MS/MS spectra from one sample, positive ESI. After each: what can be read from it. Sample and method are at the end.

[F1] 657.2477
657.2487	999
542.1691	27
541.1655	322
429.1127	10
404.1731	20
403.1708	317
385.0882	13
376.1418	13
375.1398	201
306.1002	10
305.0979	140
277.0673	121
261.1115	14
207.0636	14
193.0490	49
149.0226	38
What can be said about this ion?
Main product ions: 541.1655 C26H30NaO11+, 403.1708 C20H28NaO7+, 375.1398 C18H24NaO7+. Ion C32H42NaO13+, likely [M+Na]+ of C32H42O13; structure open. Retention time: 924 s.

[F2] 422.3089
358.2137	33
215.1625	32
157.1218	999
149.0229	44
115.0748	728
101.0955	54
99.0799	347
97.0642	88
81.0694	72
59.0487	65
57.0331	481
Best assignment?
Assigned ions: 157.1218 C9H17O2+, 115.0748 C6H11O2+. Ion C21H44NO7+, likely [M+NH4]+ of C21H40O7; structure open. Retention time: 927 s.

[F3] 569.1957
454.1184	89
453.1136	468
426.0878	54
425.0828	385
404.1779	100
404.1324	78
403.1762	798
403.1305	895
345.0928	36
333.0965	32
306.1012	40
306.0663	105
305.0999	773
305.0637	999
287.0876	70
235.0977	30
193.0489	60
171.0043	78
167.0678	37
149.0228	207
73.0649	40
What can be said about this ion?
Fragments: 305.0999 C16H17O6+, 305.0637 C15H13O7+. Ion C28H34NaO11+, likely [M+Na]+ of C28H34O11; structure open. Retention time: 939 s.

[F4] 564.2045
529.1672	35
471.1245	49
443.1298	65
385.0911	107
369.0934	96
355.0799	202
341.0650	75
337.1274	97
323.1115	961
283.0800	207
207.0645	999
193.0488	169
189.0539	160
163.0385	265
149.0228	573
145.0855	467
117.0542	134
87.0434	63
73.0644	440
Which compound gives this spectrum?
Peaks explained: 323.1115 C16H19O7+, 207.0645 C11H11O4+. Ion C27H34NO12+, likely [M+NH4]+ of C27H30O12; structure open. Retention time: 940 s.

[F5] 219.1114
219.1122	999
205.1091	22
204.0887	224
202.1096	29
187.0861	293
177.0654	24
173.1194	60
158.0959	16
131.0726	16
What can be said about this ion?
Fragment formulas: 187.0861 C11H11N2O+, 177.0654 C9H9N2O2+, 158.0959 C11H12N+. Ion C12H15N2O2+, likely [M+H]+ of C12H14N2O2; structure open. Retention time: 949 s.
Structure candidates for C12H14N2O2 [M+H]+, most likely first: 2,2,4-trimethyl-6-nitro-1H-quinoline, CC1=CC(C)(C)Nc2ccc([N+](=O)[O-])cc21, p=31%; 2,2,4-trimethyl-7-nitro-1H-quinoline, CC1=CC(C)(C)Nc2cc([N+](=O)[O-])ccc21, p=21%; 1,3,3-trimethyl-2-methylidene-5-nitroindole, C=C1N(C)c2ccc([N+](=O)[O-])cc2C1(C)C, p=6%; something else, p=42%

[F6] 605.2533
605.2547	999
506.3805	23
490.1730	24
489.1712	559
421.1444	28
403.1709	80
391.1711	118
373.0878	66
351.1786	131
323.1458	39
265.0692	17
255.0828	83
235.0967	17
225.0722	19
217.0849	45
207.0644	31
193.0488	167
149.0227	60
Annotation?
Main product ions: 489.1712 C23H30NaO10+, 403.1709 C20H28NaO7+, 391.1711 C19H28NaO7+, 351.1786 C19H27O6+, 255.0828 C10H16NaO6+, 193.0488 C10H9O4+. Ion C29H42NaO12+, likely [M+Na]+ of C29H42O12; structure open. Retention time: 950 s.

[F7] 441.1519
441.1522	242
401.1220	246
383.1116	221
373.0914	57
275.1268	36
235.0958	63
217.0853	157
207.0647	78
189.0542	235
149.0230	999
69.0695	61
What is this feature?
Fragment formulas: 401.1220 C21H21O8+, 383.1116 C21H19O7+, 189.0542 C11H9O3+, 149.0230 C8H5O3+. Composition C24H25O8+; not identified further. Likely class: Benzene and substituted derivatives. Retention time: 952 s.

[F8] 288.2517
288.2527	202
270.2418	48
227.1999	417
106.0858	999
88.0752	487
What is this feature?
Neutral losses: H2O (water) to 270.2418. [M+H]+, C16H33NO3, C(CCCCCCCC)CCC(=O)N(CCO)CCO, Lauryl diethanolamide [level 2] Chain isomers are possible. (Lipids and lipid-like molecules > Fatty Acyls). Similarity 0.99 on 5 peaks. Retention time: 952 s.

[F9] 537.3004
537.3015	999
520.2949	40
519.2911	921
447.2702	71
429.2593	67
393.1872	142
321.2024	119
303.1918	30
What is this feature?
Fragment formulas: 519.2911 C27H44NaO8+, 393.1872 C19H30NaO7+, 321.2024 C17H30NaO4+. Ion C27H46NaO9+, likely [M+Na]+ of C27H46O9; structure open. Retention time: 959 s.

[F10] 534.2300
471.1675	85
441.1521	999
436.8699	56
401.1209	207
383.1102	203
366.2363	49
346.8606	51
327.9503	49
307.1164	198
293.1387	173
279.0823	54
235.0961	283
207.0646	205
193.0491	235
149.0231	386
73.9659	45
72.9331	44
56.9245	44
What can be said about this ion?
Fragment formulas: 441.1521 C24H25O8+, 235.0961 C13H15O4+, 193.0491 C10H9O4+, 149.0231 C8H5O3+. Ion C27H36NO10+, likely [M+NH4]+ of C27H32O10; structure open. Retention time: 966 s.

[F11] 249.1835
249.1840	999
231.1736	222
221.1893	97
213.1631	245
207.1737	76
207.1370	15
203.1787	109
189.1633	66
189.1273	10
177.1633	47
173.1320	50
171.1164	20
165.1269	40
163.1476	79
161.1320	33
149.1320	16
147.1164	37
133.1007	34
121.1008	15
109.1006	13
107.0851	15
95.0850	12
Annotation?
Fragment formulas: 231.1736 C16H23O+, 213.1631 C16H21+. Ion C16H25O2+, likely [M+H]+ of C16H24O2; structure open. Retention time: 969 s.

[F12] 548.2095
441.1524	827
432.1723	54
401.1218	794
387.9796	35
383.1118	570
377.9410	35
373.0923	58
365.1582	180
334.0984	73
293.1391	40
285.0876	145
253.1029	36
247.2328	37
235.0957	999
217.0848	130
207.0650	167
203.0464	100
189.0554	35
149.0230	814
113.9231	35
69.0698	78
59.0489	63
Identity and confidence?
Assigned ions: 441.1524 C24H25O8+, 235.0957 C13H15O4+, 149.0230 C8H5O3+. Ion C27H34NO11+, likely [M+NH4]+ of C27H30O11; structure open. Retention time: 975 s.

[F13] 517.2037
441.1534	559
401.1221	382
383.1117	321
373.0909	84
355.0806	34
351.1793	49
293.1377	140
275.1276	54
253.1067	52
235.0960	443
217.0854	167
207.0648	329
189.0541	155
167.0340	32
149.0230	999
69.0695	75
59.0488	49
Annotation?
Assigned ions: 441.1534 C24H25O8+, 235.0960 C13H15O4+, 149.0230 C8H5O3+. Tentative composition C27H33O10+. Retention time: 976 s.

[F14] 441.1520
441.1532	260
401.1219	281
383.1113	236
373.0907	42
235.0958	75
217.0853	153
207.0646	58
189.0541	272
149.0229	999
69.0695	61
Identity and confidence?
Peaks explained: 401.1219 C21H21O8+, 383.1113 C21H19O7+, 235.0958 C13H15O4+, 217.0853 C13H13O3+, 189.0541 C11H9O3+, 149.0229 C8H5O3+. Composition C24H25O8+; not identified further. Likely class: Benzene and substituted derivatives. Retention time: 980 s.

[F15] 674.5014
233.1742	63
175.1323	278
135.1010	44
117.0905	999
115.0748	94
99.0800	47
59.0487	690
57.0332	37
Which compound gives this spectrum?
Assigned ions: 175.1323 C9H19O3+, 117.0905 C6H13O2+, 59.0487 C3H7O+. C33H68O12, seen as [M+NH4]+; assigned to PPG (11), CC(O)COC(C)COC(C)COC(C)COC(C)COC(C)COC(C)COC(C)COC(C)COC(C)COC(C)CO. Likely class: Organooxygen compounds. Retention time: 981 s.
Structure candidates for C33H68O12 [M+NH4]+, most likely first: PPG (11), CC(O)COC(C)COC(C)COC(C)COC(C)COC(C)COC(C)COC(C)COC(C)COC(C)COC(C)CO, p=93%; something else, p=7%

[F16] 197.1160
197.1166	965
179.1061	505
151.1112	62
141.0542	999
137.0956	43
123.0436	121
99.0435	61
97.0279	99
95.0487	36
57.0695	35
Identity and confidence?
Peaks explained: 179.1061 C11H15O2+, 151.1112 C10H15O+, 141.0542 C7H9O3+, 123.0436 C7H7O2+, 99.0435 C5H7O2+, 97.0279 C5H5O2+. Ion C11H17O3+, likely [M+H]+ of C11H16O3; structure open. Retention time: 983 s.

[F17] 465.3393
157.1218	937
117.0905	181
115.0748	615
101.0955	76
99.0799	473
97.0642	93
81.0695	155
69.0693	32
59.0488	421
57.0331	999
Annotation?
Fragment formulas: 157.1218 C9H17O2+, 57.0331 C3H5O+. Composition C24H49O8+; not identified further. Likely class: Organooxygen compounds. Retention time: 986 s.

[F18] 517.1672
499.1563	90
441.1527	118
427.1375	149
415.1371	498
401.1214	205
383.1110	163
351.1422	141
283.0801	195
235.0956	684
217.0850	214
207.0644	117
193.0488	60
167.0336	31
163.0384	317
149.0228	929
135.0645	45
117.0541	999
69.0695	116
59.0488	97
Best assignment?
Composition C26H29O11+; not identified further. Retention time: 988 s.

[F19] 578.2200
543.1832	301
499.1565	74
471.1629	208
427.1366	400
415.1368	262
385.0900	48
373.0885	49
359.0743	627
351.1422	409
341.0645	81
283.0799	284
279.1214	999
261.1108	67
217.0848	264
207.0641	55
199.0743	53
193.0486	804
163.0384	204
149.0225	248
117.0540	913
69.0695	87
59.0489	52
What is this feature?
Assigned ions: 279.1214 C15H19O5+, 193.0486 C10H9O4+, 117.0540 C5H9O3+. Ion C28H36NO12+, likely [M+NH4]+ of C28H32O12; structure open. Retention time: 995 s.

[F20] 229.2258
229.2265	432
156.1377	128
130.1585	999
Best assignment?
Main product ions: 156.1377 C9H18NO+, 130.1585 C8H20N+. Ion C13H29N2O+, likely [M+H]+ of C13H28N2O; structure open. Retention time: 1007 s.
Structure candidates for C13H28N2O [M+H]+, most likely first: 1,1,3-tributylurea, CCCCNC(=O)N(CCCC)CCCC, p=28%; something else, p=72%

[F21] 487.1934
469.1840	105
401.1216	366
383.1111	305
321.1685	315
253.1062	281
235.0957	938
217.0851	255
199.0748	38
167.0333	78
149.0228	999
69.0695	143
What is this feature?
Fragment formulas: 401.1216 C21H21O8+, 321.1685 C18H25O5+, 235.0957 C13H15O4+, 149.0228 C8H5O3+. Composition C26H31O9+; not identified further. Retention time: 1009 s.

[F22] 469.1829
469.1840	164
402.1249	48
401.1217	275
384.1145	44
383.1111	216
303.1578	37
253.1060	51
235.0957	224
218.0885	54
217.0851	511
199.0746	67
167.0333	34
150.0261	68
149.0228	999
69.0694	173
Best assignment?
Fragment formulas: 401.1217 C21H21O8+, 235.0957 C13H15O4+, 217.0851 C13H13O3+, 149.0228 C8H5O3+. Tentative composition C26H29O8+. Retention time: 1009 s.

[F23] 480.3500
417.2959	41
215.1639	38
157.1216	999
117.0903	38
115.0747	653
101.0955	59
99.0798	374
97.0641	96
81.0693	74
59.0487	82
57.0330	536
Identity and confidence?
Fragment formulas: 157.1216 C9H17O2+, 115.0747 C6H11O2+, 99.0798 C6H11O+, 57.0330 C3H5O+. Ion C24H50NO8+, likely [M+NH4]+ of C24H46O8; structure open. Retention time: 1023 s.

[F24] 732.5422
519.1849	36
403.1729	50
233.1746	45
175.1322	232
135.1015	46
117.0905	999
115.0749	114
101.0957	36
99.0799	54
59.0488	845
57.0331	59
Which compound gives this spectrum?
Assigned ions: 175.1322 C9H19O3+, 117.0905 C6H13O2+, 59.0488 C3H7O+. C36H74O13, seen as [M+NH4]+; assigned to PPG (12), CC(O)COC(C)COC(C)COC(C)COC(C)COC(C)COC(C)COC(C)COC(C)COC(C)COC(C)COC(C)CO. Likely class: Organooxygen compounds. Retention time: 1042 s.
Structure candidates for C36H74O13 [M+NH4]+, most likely first: PPG (12), CC(O)COC(C)COC(C)COC(C)COC(C)COC(C)COC(C)COC(C)COC(C)COC(C)COC(C)COC(C)CO, p=93%; something else, p=7%

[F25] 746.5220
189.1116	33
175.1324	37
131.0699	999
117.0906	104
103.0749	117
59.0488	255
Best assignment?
Fragments: 131.0699 C6H11O3+, 117.0906 C6H13O2+, 103.0749 C5H11O2+, 59.0488 C3H7O+. Ion C36H76NO14+, likely [M+NH4]+ of C36H72O14; structure open. Likely class: Organooxygen compounds. Retention time: 1044 s.
Structure candidates for C36H72O14 [M+NH4]+, most likely first: CC(O)COC(C)COC(C)COC(C)COC(C)COC(C)COC(C)COC(C)COC(C)COC(C)COC(C)COCCC(=O)O, p=16%; something else, p=84%

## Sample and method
Source given for the study: environmental samples
Mass spectrometer: LTQ Orbitrap Elite
Study design: Bulk seawater dissolved organic matter from a diatom bloom time series (SeaScape2019 Bloom 1+2) was profiled by non-targeted metabolomics. Samples were collected on successive days, with blanks and QC runs.
This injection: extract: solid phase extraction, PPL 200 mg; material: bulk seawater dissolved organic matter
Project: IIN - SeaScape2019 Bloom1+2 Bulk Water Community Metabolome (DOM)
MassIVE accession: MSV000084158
